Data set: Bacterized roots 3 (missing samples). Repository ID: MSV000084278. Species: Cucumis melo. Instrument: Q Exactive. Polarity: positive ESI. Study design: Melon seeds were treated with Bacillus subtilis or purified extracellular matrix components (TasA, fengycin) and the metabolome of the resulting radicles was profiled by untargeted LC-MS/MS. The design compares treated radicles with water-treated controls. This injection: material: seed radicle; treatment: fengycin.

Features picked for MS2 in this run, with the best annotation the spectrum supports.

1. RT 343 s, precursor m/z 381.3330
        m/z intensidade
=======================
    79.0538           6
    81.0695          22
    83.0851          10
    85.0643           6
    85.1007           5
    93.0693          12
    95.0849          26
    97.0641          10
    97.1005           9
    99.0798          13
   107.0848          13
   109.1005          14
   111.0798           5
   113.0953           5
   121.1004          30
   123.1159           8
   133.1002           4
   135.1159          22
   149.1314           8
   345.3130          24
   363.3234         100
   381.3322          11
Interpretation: Ion formula C24H45O3+; adduct and structure open.
Peak assignments: 381.3322 C24H45O3+ (precursor); 363.3234 C24H43O2+; 345.3130 C24H41O+; 149.1314 C11H17+; 135.1159 C10H15+; 133.1002 C10H13+; 123.1159 C9H15+; 121.1004 C9H13+; 113.0953 C7H13O+; 111.0798 C7H11O+; 109.1005 C8H13+; 107.0848 C8H11+; 99.0798 C6H11O+; 97.1005 C7H13+; 97.0641 C6H9O+; 95.0849 C7H11+; 93.0693 C7H9+; 85.1007 C6H13+; 85.0643 C5H9O+; 83.0851 C6H11+; 81.0695 C6H9+; 79.0538 C6H7+

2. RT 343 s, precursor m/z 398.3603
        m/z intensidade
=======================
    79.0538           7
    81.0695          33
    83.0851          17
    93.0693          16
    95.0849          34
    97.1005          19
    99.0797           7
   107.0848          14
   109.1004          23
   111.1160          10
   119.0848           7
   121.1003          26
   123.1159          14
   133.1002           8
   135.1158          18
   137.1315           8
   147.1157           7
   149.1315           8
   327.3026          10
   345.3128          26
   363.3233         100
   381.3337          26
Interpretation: Ion formula C24H48NO3+; adduct and structure open.
Peak assignments: 381.3337 C24H45O3+; 363.3233 C24H43O2+; 345.3128 C24H41O+; 327.3026 C24H39+; 149.1315 C11H17+; 147.1157 C11H15+; 137.1315 C10H17+; 135.1158 C10H15+; 133.1002 C10H13+; 123.1159 C9H15+; 121.1003 C9H13+; 119.0848 C9H11+; 111.1160 C8H15+; 109.1004 C8H13+; 107.0848 C8H11+; 99.0797 C6H11O+; 97.1005 C7H13+; 95.0849 C7H11+; 93.0693 C7H9+; 83.0851 C6H11+; 81.0695 C6H9+; 79.0538 C6H7+

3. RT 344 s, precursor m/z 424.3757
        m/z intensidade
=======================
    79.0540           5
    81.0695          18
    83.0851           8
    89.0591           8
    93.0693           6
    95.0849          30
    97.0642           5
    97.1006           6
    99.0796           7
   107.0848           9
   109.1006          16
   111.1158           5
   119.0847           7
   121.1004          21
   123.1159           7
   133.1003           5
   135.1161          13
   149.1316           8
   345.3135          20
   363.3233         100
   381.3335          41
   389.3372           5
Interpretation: Ion formula probably C26H50NO3+.
Peak assignments: 389.3372 C26H45O2+; 381.3335 C24H45O3+; 363.3233 C24H43O2+; 345.3135 C24H41O+; 149.1316 C11H17+; 135.1161 C10H15+; 133.1003 C10H13+; 123.1159 C9H15+; 121.1004 C9H13+; 119.0847 C9H11+; 111.1158 C8H15+; 109.1006 C8H13+; 107.0848 C8H11+; 99.0796 C6H11O+; 97.1006 C7H13+; 97.0642 C6H9O+; 95.0849 C7H11+; 93.0693 C7H9+; 83.0851 C6H11+; 81.0695 C6H9+; 79.0540 C6H7+

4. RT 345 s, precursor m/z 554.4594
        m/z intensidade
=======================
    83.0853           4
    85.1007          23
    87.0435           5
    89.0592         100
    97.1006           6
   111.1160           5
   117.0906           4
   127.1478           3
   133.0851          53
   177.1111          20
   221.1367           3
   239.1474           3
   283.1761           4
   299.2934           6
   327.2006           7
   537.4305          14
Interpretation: Ion C29H64NO8+, likely [M+NH4]+ of C29H60O8; structure open.
Peak assignments: 537.4305 C29H61O8+; 299.2934 C19H39O2+; 111.1160 C8H15+; 97.1006 C7H13+; 87.0435 C4H7O2+; 85.1007 C6H13+
Ranked candidates for C29H60O8 [M+NH4]+: CCCCCCCCCCCCCCCOCCOCCOCCOCCOCCOCCOCCO (0.48); none of these (0.52)

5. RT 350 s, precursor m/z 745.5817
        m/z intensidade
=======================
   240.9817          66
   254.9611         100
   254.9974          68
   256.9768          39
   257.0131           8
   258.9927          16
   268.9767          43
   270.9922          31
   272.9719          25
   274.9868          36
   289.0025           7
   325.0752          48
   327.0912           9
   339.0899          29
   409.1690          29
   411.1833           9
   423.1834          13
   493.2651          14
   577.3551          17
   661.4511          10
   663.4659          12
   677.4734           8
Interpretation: No annotation.

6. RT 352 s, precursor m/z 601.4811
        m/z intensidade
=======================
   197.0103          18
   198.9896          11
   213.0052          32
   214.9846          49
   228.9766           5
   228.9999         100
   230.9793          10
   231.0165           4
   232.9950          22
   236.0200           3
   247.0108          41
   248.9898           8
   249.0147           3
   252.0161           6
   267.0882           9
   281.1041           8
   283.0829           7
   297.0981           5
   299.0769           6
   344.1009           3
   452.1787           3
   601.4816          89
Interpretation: No confident match or formula.

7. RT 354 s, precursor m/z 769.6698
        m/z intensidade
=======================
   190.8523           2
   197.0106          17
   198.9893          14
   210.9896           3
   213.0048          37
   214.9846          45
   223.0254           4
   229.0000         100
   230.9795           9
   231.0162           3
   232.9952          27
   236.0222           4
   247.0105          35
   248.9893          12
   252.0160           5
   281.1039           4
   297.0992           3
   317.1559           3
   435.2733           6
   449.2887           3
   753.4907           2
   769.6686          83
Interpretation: Unknown.

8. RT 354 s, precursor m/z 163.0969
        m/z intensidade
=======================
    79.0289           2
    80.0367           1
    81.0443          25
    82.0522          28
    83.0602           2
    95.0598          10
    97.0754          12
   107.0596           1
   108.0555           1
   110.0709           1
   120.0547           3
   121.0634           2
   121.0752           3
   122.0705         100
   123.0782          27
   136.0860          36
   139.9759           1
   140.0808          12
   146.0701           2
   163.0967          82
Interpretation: Ion formula C8H11N4+; adduct and structure open.
Peak assignments: 163.0967 C8H11N4+ (precursor); 136.0860 C7H10N3+; 123.0782 C6H9N3+•; 122.0705 C6H8N3+; 97.0754 C5H9N2+; 95.0598 C5H7N2+; 81.0443 C4H5N2+

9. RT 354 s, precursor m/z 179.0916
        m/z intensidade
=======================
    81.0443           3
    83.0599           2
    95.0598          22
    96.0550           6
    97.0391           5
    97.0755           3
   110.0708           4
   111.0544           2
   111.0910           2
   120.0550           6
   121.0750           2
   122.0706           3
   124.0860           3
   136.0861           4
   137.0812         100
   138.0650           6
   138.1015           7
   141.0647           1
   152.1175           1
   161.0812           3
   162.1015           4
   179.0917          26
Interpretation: Ion formula C8H11N4O+; adduct and structure open.
Peak assignments: 179.0917 C8H11N4O+ (precursor); 138.0650 C6H8N3O+; 137.0812 C6H9N4+; 136.0861 C7H10N3+; 120.0550 C6H6N3+; 97.0391 C4H5N2O+; 96.0550 C4H6N3+; 95.0598 C5H7N2+

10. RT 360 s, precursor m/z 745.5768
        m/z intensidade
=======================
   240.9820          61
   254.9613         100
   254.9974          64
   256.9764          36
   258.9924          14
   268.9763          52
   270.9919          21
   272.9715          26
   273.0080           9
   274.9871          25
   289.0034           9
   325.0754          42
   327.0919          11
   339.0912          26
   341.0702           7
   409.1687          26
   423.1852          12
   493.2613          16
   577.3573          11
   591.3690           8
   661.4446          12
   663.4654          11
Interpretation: No annotation.

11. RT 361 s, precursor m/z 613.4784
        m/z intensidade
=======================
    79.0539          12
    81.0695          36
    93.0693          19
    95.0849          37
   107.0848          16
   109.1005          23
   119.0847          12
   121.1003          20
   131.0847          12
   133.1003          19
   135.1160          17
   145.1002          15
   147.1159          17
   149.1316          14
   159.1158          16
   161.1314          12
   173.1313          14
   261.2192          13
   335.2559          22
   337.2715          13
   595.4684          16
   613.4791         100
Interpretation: Ion formula C39H65O5+; adduct and structure open. Likely class: Glycerolipids.
Peak assignments: 613.4791 C39H65O5+ (precursor); 595.4684 C39H63O4+; 337.2715 C21H37O3+; 335.2559 C21H35O3+; 261.2192 C18H29O+; 173.1313 C13H17+; 161.1314 C12H17+; 159.1158 C12H15+; 149.1316 C11H17+; 147.1159 C11H15+; 145.1002 C11H13+; 135.1160 C10H15+; 133.1003 C10H13+; 131.0847 C10H11+; 121.1003 C9H13+; 119.0847 C9H11+; 109.1005 C8H13+; 107.0848 C8H11+; 95.0849 C7H11+; 93.0693 C7H9+; 81.0695 C6H9+; 79.0539 C6H7+

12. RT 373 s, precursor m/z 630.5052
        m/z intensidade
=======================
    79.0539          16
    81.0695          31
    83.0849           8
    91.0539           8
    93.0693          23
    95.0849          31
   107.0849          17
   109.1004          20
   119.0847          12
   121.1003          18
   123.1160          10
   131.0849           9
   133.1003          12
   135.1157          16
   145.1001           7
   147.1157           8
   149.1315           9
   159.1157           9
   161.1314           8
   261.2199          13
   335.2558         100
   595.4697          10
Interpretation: [M+NH4]+ of DG 18:3_18:3, C39H64O5 (rule-based lipid annotation). Chain lengths come from the fragments; sn-positions and double-bond positions are open.
Peak assignments: 595.4697 C39H63O4+; 335.2558 C21H35O3+; 261.2199 C18H29O+; 161.1314 C12H17+; 159.1157 C12H15+; 149.1315 C11H17+; 147.1157 C11H15+; 145.1001 C11H13+; 135.1157 C10H15+; 133.1003 C10H13+; 131.0849 C10H11+; 123.1160 C9H15+; 121.1003 C9H13+; 119.0847 C9H11+; 109.1004 C8H13+; 107.0849 C8H11+; 95.0849 C7H11+; 93.0693 C7H9+; 91.0539 C7H7+; 83.0849 C6H11+; 81.0695 C6H9+; 79.0539 C6H7+

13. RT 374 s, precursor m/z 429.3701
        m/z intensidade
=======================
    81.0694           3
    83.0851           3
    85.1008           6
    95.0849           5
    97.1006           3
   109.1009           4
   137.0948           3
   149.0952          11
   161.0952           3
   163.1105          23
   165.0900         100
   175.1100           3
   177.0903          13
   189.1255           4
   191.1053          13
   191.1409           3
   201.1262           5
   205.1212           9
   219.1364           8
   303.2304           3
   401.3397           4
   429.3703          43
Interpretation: Ion formula C29H49O2+; adduct and structure open.
Peak assignments: 429.3703 C29H49O2+ (precursor); 219.1364 C14H19O2+; 205.1212 C13H17O2+; 201.1262 C14H17O+; 191.1053 C12H15O2+; 177.0903 C11H13O2+; 165.0900 C10H13O2+; 163.1105 C11H15O+; 149.0952 C10H13O+; 95.0849 C7H11+; 85.1008 C6H13+

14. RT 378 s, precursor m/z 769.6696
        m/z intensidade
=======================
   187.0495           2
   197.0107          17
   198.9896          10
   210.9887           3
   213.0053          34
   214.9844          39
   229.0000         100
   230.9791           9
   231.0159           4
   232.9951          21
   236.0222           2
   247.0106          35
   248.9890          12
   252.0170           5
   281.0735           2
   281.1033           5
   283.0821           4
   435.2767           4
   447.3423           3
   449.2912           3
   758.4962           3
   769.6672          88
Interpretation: No annotation.

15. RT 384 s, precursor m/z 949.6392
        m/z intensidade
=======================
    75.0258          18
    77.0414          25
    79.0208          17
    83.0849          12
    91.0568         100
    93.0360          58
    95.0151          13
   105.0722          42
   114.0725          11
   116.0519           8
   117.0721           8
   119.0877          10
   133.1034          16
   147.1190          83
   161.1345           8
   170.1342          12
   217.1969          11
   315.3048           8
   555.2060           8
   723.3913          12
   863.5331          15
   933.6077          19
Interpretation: Unknown.

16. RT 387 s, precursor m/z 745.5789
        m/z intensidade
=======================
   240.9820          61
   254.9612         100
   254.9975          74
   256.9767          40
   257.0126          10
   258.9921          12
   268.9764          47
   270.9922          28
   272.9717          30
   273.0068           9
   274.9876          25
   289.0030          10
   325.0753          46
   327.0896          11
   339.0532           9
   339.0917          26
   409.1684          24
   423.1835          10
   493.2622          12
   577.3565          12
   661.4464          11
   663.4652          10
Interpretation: No annotation.

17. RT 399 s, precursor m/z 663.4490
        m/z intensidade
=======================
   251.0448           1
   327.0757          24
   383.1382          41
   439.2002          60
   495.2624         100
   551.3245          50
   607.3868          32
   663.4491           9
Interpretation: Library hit: Tris(2,4-di-tert-butylphenyl)phosphate; C42H63O4P; [M+H]+; CC(C)(C)c1ccc(OP(=O)(Oc2ccc(C(C)(C)C)cc2C(C)(C)C)Oc2ccc(C(C)(C)C)cc2C(C)(C)C)c(C(C)(C)C)c1.
Peak assignments: 663.4491 C42H64O4P+ (precursor); 607.3868 C38H56O4P+; 551.3245 C34H48O4P+; 495.2624 C30H40O4P+; 439.2002 C26H32O4P+; 383.1382 C22H24O4P+

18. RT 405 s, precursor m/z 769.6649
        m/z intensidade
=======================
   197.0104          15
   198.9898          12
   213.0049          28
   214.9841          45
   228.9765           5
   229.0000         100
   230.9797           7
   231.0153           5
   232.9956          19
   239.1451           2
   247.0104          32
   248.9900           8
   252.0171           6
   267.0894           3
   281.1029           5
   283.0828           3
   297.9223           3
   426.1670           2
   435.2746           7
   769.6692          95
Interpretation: Unassigned.

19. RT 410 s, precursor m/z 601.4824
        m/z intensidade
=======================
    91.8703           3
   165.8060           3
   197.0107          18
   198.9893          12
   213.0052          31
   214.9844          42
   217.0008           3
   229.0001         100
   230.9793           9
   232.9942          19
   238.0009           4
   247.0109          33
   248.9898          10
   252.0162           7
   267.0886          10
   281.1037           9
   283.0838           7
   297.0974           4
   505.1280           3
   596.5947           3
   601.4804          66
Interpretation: Unassigned.

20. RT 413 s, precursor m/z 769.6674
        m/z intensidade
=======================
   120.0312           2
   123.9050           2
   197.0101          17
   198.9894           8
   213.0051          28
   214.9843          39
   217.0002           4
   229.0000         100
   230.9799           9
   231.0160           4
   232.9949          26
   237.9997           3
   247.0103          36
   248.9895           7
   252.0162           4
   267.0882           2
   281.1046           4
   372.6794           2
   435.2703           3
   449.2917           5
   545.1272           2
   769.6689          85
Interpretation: Not annotated.

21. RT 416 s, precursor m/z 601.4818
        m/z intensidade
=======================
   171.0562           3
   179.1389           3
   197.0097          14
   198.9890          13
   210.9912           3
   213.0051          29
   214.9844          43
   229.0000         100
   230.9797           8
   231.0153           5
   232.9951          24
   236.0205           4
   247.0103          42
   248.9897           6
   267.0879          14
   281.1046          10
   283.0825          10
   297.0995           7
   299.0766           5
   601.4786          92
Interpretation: Unassigned.

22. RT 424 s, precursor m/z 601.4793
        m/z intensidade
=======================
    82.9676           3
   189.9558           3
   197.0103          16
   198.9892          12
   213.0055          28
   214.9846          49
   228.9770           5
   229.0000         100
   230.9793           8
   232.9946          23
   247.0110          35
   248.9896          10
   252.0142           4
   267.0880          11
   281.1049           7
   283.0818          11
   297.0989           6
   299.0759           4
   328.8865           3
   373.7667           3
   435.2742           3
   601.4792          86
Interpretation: Unassigned.

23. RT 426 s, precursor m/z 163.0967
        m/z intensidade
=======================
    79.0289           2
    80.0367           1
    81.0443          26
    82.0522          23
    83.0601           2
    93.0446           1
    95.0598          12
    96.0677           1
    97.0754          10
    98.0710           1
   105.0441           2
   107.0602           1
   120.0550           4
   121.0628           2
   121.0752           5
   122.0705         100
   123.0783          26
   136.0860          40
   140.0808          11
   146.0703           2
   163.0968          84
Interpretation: Ion formula C8H11N4+; adduct and structure open.
Peak assignments: 163.0968 C8H11N4+ (precursor); 136.0860 C7H10N3+; 123.0783 C6H9N3+•; 122.0705 C6H8N3+; 121.0752 C7H9N2+; 97.0754 C5H9N2+; 95.0598 C5H7N2+; 81.0443 C4H5N2+

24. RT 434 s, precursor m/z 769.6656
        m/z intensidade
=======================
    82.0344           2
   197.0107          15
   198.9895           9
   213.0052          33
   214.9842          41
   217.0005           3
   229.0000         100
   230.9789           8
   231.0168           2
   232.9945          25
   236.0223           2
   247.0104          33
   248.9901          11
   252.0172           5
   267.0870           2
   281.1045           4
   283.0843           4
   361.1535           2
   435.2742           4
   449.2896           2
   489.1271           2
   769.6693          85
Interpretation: Not annotated.

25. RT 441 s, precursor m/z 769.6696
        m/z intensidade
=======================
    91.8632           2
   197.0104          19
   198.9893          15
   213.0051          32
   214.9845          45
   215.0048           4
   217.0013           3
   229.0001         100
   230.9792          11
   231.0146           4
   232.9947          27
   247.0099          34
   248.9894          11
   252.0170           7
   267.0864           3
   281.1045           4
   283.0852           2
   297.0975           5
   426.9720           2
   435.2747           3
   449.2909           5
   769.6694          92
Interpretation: No annotation.
